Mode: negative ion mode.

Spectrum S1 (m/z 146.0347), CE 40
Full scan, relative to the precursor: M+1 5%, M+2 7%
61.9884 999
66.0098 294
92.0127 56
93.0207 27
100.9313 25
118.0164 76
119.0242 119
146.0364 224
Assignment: Unknown. Eluted at 8.3 min.

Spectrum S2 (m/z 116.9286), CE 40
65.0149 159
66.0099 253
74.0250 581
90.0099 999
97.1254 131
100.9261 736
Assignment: No confident match or formula. Eluted at 8.4 min.

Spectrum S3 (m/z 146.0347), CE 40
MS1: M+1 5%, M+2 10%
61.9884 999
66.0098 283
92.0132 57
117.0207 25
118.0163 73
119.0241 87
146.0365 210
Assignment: No confident match or formula. Eluted at 8.6 min.

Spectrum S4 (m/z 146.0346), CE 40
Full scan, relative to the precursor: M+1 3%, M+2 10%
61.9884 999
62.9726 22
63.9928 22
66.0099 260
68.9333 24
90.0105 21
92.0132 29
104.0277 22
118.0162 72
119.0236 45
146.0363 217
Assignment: No annotation. Eluted at 8.6 min.

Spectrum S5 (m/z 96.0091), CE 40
68.0142 159 C3H2NO- (loss of CO)
77.9697 96
96.0094 999 C4H2NO2- (precursor)
Assignment: Composition C4H2NO2-; not identified further. Eluted at 8.8 min.

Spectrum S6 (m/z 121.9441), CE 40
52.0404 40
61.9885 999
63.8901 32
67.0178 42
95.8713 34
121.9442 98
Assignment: Unassigned. Eluted at 9.1 min.

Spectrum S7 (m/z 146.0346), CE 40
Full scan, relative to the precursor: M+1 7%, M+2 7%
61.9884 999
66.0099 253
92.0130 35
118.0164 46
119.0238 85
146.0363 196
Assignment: Unassigned. Eluted at 9.4 min.

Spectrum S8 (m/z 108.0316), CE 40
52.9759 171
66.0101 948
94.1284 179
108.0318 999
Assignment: Ion C3H2N5-, likely [M-H]- of C3H3N5; structure open. Eluted at 9.7 min.

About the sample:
MS platform: Thermo Orbitrap Exploris 120
Run type: pooled QC
Sample: material: Tumor cells; chromatography: HILIC; Atlantis Premier BEH Z-HILIC Column (2.1 × 100 mm, 1.7 μm)
Title: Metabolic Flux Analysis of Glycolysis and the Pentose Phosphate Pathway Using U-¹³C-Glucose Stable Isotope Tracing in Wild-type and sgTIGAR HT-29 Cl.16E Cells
